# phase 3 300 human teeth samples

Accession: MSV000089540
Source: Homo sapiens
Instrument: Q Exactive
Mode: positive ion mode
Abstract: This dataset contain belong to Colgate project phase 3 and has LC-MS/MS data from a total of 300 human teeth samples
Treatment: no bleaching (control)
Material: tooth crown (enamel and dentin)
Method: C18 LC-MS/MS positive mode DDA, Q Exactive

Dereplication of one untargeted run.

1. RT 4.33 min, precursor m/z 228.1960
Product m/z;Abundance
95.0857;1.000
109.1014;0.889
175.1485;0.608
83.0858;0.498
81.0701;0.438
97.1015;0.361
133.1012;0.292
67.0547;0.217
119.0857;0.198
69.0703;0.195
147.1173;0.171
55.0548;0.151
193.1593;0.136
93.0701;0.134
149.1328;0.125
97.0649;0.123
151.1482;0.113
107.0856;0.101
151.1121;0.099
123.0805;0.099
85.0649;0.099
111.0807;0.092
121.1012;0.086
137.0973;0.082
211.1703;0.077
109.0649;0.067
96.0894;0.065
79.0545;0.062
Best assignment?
The ion is C13H26NO2+.
Peak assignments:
- 55.0548 C4H7+
- 67.0547 C5H7+
- 69.0703 C5H9+
- 79.0545 C6H7+
- 81.0701 C6H9+
- 83.0858 C6H11+
- 85.0649 C5H9O+
- 93.0701 C7H9+
- 95.0857 C7H11+
- 97.0649 C6H9O+
- 97.1015 C7H13+
- 107.0856 C8H11+
- 109.0649 C7H9O+
- 109.1014 C8H13+
- 111.0807 C7H11O+
- 119.0857 C9H11+
- 121.1012 C9H13+
- 123.0805 C8H11O+
- 133.1012 C10H13+
- 147.1173 C11H15+
- 149.1328 C11H17+
- 151.1121 C10H15O+
- 151.1482 C11H19+
- 175.1485 C13H19+
- 193.1593 C13H21O+
- 211.1703 C13H23O2+

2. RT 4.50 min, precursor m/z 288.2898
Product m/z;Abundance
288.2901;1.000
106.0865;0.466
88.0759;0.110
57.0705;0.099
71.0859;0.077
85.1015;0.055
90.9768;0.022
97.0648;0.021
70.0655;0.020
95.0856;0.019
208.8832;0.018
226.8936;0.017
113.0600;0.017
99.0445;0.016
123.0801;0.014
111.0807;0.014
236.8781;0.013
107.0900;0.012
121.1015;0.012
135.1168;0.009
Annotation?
The ion is C17H38NO2+.
Peak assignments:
- 57.0705 C4H9+
- 71.0859 C5H11+
- 85.1015 C6H13+
- 95.0856 C7H11+
- 97.0648 C6H9O+
- 288.2901 C17H38NO2+ precursor

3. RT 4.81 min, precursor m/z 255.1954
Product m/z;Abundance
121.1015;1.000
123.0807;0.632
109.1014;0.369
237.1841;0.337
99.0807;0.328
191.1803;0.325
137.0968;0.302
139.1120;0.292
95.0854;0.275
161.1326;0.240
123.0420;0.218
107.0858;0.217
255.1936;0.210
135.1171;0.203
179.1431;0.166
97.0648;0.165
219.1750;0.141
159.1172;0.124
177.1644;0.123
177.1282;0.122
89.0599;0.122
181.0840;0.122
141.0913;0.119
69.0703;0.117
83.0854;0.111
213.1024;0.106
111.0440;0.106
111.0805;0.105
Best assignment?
The ion is C15H27O3+.
Peak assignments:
- 69.0703 C5H9+
- 83.0854 C6H11+
- 95.0854 C7H11+
- 97.0648 C6H9O+
- 99.0807 C6H11O+
- 107.0858 C8H11+
- 109.1014 C8H13+
- 111.0440 C6H7O2+
- 111.0805 C7H11O+
- 121.1015 C9H13+
- 123.0807 C8H11O+
- 135.1171 C10H15+
- 137.0968 C9H13O+
- 139.1120 C9H15O+
- 141.0913 C8H13O2+
- 159.1172 C12H15+
- 161.1326 C12H17+
- 177.1282 C12H17O+
- 177.1644 C13H21+
- 179.1431 C12H19O+
- 191.1803 C14H23+
- 219.1750 C15H23O+
- 255.1936 C15H27O3+ precursor

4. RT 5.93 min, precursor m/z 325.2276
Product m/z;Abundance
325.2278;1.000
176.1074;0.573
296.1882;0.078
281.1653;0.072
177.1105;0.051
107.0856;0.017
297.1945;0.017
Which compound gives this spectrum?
The ion is C21H29N2O+. Likely class: Benzene and substituted derivatives.
Peak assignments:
- 176.1074 C11H14NO+
- 281.1653 C18H21N2O+
- 296.1882 C19H24N2O+•
- 325.2278 C21H29N2O+ precursor

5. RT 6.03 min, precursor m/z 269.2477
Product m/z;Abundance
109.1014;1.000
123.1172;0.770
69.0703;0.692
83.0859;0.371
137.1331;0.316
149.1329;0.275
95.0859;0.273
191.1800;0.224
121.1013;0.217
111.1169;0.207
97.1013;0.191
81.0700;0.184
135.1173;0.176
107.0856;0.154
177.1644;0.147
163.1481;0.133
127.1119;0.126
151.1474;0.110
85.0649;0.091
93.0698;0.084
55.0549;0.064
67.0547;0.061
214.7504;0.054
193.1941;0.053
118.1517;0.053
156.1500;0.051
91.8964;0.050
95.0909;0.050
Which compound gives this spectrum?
Ion C17H33O2+, likely [M+H]+ of C17H32O2; structure open.
Chance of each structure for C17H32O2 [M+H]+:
- CC(O)CC1C(C)(O)CCC2C(C)(C)CCCC21C, p=16%
- other, p=84%
Peak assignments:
- 55.0549 C4H7+
- 67.0547 C5H7+
- 69.0703 C5H9+
- 81.0700 C6H9+
- 83.0859 C6H11+
- 85.0649 C5H9O+
- 93.0698 C7H9+
- 95.0859 C7H11+
- 97.1013 C7H13+
- 107.0856 C8H11+
- 109.1014 C8H13+
- 111.1169 C8H15+
- 121.1013 C9H13+
- 123.1172 C9H15+
- 127.1119 C8H15O+
- 135.1173 C10H15+
- 137.1331 C10H17+
- 191.1800 C14H23+

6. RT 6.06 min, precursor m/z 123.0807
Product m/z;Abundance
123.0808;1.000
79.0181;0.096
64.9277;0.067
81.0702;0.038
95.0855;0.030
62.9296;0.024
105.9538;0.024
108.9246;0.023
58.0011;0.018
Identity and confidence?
The ion is C8H11O+. May be an in-source fragment.
Peak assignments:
- 79.0181 C5H3O+
- 81.0702 C6H9+
- 95.0855 C7H11+
- 123.0808 C8H11O+ precursor

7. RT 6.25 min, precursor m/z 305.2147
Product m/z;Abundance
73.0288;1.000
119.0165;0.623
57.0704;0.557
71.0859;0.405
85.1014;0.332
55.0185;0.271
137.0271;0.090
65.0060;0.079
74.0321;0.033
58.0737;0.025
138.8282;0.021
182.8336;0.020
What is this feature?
Ion C16H33O3S+, likely [M+H]+ of C16H32O3S; structure open.
Chance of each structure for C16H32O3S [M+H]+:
- CCCCCCCCCCCCOC(=O)CC[S+](C)[O-] (in silico), p=16%
- other, p=84%
Peak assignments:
- 55.0185 C3H3O+
- 57.0704 C4H9+
- 65.0060 CH5OS+
- 71.0859 C5H11+
- 73.0288 C3H5O2+
- 85.1014 C6H13+
- 119.0165 C4H7O2S+
- 137.0271 C4H9O3S+

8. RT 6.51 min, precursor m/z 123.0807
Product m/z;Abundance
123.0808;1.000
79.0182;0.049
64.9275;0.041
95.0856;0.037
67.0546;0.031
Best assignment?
The ion is C8H11O+. May be an in-source fragment.
Peak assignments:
- 67.0546 C5H7+
- 79.0182 C5H3O+
- 95.0856 C7H11+
- 123.0808 C8H11O+ precursor

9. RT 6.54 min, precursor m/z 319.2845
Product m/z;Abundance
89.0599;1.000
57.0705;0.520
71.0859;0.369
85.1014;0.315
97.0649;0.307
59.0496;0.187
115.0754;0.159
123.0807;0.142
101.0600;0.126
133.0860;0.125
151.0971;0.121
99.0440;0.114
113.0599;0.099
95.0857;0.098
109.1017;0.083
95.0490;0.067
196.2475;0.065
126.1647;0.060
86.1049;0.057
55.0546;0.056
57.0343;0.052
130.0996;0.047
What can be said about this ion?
Ion C18H39O4+, likely [M+H]+ of C18H38O4; structure open.
Chance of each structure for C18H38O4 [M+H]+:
- Triethylene Glycol Monododecyl Ether, CCCCCCCCCCCCOCCOCCOCCO, p=21%
- other, p=79%
Peak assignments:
- 55.0546 C4H7+
- 57.0343 C3H5O+
- 57.0705 C4H9+
- 59.0496 C3H7O+
- 71.0859 C5H11+
- 85.1014 C6H13+
- 95.0490 C6H7O+
- 95.0857 C7H11+
- 97.0649 C6H9O+
- 99.0440 C5H7O2+
- 101.0600 C5H9O2+
- 109.1017 C8H13+
- 113.0599 C6H9O2+
- 115.0754 C6H11O2+
- 123.0807 C8H11O+
- 151.0971 C6H15O4+

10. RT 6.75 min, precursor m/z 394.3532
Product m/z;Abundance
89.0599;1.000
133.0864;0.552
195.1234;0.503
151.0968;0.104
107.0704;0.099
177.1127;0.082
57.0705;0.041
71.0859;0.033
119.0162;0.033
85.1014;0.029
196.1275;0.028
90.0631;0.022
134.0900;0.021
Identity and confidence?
Ion C21H48NO5+, likely [M+NH4]+ of C21H44O5; structure open. Likely class: Organooxygen compounds.
Chance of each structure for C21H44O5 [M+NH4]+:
- 2-[2-[2-(2-tridecoxyethoxy)ethoxy]ethoxy]ethanol, CCCCCCCCCCCCCOCCOCCOCCOCCO, p=13%
- 2-[2-[2-(2-tridecan-7-yloxyethoxy)ethoxy]ethoxy]ethanol, CCCCCCC(CCCCCC)OCCOCCOCCOCCO, p=6%
- CCCCCCCCCCCC(C)OCCOCCOCCOCCO (in silico), p=4%
- other, p=77%
Peak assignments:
- 57.0705 C4H9+
- 107.0704 C4H11O3+
- 151.0968 C6H15O4+
- 195.1234 C8H19O5+

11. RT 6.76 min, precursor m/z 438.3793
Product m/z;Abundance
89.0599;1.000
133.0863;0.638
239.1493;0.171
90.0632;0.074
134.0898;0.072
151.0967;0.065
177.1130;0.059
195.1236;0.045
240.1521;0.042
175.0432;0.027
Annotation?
Ion C23H52NO6+, likely [M+NH4]+ of C23H48O6; structure open.
Chance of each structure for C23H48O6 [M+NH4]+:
- 2-[2-[2-[2-(2-tridecoxyethoxy)ethoxy]ethoxy]ethoxy]ethanol, CCCCCCCCCCCCCOCCOCCOCCOCCOCCO, p=13%
- CCCCCCCCCCCC(C)OCCOCCOCCOCCOCCO (in silico), p=8%
- CCCCCCCC(CCCCC)OCCOCCOCCOCCOCCO, p=3%
- other, p=76%
Peak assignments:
- 151.0967 C6H15O4+
- 195.1236 C8H19O5+
- 239.1493 C10H23O6+

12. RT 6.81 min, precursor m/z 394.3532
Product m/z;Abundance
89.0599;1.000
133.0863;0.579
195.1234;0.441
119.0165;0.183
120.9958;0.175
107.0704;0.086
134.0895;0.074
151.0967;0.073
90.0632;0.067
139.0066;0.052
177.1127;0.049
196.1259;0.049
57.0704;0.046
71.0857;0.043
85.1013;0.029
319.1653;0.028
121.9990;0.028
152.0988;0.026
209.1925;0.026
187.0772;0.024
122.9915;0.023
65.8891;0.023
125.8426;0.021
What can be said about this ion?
Ion C21H48NO5+, likely [M+NH4]+ of C21H44O5; structure open.
Chance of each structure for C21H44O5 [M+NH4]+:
- 2-[2-[2-(2-tridecoxyethoxy)ethoxy]ethoxy]ethanol, CCCCCCCCCCCCCOCCOCCOCCOCCO, p=13%
- 2-[2-[2-(2-tridecan-7-yloxyethoxy)ethoxy]ethoxy]ethanol, CCCCCCC(CCCCCC)OCCOCCOCCOCCO, p=6%
- CCCCCCCCCCCC(C)OCCOCCOCCOCCO (in silico), p=4%
- other, p=77%
Peak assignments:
- 57.0704 C4H9+
- 71.0857 C5H11+
- 107.0704 C4H11O3+
- 151.0967 C6H15O4+
- 195.1234 C8H19O5+

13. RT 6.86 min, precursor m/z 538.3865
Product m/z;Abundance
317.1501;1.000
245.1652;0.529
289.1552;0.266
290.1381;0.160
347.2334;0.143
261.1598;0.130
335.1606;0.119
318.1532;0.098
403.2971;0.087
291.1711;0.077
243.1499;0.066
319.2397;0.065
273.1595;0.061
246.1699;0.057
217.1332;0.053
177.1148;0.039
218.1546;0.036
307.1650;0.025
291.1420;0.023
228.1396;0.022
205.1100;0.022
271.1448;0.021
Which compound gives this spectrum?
No annotation.

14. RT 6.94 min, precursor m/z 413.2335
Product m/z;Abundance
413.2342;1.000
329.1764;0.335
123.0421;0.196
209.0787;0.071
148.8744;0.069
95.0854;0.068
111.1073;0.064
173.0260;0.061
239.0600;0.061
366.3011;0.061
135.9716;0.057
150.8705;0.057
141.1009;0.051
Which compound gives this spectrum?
Unknown.

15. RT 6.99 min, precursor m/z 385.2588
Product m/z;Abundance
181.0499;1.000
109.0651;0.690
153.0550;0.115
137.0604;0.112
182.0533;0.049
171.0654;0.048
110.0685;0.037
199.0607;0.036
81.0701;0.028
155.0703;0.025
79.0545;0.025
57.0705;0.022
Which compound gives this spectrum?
Ion C21H37O6+, likely [M+H]+ of C21H36O6; structure open.
Chance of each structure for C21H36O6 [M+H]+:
- tributyl cyclohexane-1,2,3-tricarboxylate, CCCCOC(=O)C1CCCC(C(=O)OCCCC)C1C(=O)OCCCC, p=22%
- tributyl cyclohexane-1,2,4-tricarboxylate, CCCCOC(=O)C1CCC(C(=O)OCCCC)C(C(=O)OCCCC)C1, p=15%
- tris(2-methylpropyl) cyclohexane-1,2,3-tricarboxylate, CC(C)COC(=O)C1CCCC(C(=O)OCC(C)C)C1C(=O)OCC(C)C, p=9%
- tributyl cyclohexane-1,3,5-tricarboxylate, CCCCOC(=O)C1CC(C(=O)OCCCC)CC(C(=O)OCCCC)C1, p=6%
- tris(2-methylpropyl) cyclohexane-1,2,4-tricarboxylate, CC(C)COC(=O)C1CCC(C(=O)OCC(C)C)C(C(=O)OCC(C)C)C1, p=6%
- other, p=42%
Peak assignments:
- 109.0651 C7H9O+
- 137.0604 C8H9O2+
- 153.0550 C8H9O3+
- 171.0654 C8H11O4+
- 181.0499 C9H9O4+

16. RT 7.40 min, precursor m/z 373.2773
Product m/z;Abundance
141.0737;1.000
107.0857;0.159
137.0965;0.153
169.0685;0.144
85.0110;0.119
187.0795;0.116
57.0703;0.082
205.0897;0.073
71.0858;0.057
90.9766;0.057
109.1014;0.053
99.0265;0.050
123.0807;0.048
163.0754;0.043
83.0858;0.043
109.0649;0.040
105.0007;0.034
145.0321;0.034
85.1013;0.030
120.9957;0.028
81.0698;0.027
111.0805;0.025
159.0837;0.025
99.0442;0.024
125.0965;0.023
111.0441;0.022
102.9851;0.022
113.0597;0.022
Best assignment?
Ion C21H41O3S+, likely [M+H]+ of C21H40O3S; structure open.
Peak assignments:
- 57.0703 C4H9+
- 71.0858 C5H11+
- 83.0858 C6H11+
- 85.0110 C4H5S+
- 99.0265 C5H7S+
- 107.0857 C8H11+
- 109.1014 C8H13+
- 123.0807 C8H11O+
- 137.0965 C9H13O+
- 141.0737 C8H13S+
- 169.0685 C9H13OS+
- 187.0795 C9H15O2S+
- 205.0897 C9H17O3S+

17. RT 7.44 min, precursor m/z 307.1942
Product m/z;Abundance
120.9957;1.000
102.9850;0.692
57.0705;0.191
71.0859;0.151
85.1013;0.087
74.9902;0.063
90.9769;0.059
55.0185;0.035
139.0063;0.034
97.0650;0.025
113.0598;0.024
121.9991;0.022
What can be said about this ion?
Ion C15H31O4S+, likely [M+H]+ of C15H30O4S; structure open.
Peak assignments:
- 57.0705 C4H9+
- 71.0859 C5H11+
- 74.9902 C2H3OS+
- 85.1013 C6H13+
- 102.9850 C3H3O2S+
- 120.9957 C3H5O3S+

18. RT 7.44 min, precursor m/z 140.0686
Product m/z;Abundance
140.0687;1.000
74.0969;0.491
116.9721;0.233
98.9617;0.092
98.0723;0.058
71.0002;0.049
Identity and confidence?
Unassigned.

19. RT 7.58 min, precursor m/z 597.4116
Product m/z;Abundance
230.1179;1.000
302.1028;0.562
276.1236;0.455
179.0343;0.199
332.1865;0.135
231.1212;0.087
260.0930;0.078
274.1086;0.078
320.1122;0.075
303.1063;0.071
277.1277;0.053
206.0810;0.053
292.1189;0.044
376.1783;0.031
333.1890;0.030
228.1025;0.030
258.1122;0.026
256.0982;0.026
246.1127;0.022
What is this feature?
Not annotated.

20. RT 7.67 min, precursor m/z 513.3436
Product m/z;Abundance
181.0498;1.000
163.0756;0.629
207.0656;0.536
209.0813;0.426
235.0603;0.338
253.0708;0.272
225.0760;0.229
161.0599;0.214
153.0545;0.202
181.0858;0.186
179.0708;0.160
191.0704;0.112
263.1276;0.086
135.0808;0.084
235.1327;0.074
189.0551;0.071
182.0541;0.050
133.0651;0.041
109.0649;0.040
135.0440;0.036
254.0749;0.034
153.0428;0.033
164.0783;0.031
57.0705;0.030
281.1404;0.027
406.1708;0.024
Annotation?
The ion is C28H49O8+.
Peak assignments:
- 109.0649 C7H9O+
- 133.0651 C9H9O+
- 135.0808 C9H11O+
- 153.0545 C8H9O3+
- 161.0599 C10H9O2+
- 163.0756 C10H11O2+
- 179.0708 C10H11O3+
- 181.0498 C9H9O4+
- 181.0858 C10H13O3+
- 189.0551 C11H9O3+
- 191.0704 C11H11O3+
- 207.0656 C11H11O4+
- 209.0813 C11H13O4+
- 225.0760 C11H13O5+
- 235.0603 C12H11O5+
- 235.1327 C14H19O3+
- 253.0708 C12H13O6+
- 263.1276 C15H19O4+

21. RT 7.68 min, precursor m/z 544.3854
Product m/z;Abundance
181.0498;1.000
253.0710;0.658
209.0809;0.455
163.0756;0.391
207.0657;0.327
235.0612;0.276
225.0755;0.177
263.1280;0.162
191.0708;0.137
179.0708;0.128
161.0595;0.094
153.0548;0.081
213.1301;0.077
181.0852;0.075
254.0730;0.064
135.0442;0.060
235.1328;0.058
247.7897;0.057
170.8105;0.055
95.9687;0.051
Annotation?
Unassigned.

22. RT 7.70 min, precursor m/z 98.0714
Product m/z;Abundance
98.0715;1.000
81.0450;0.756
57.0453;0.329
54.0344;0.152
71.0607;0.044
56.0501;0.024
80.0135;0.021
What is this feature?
The ion is C4H8N3+.
Peak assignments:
- 54.0344 C3H4N+
- 57.0453 C2H5N2+
- 71.0607 C3H7N2+
- 81.0450 C4H5N2+
- 98.0715 C4H8N3+ precursor
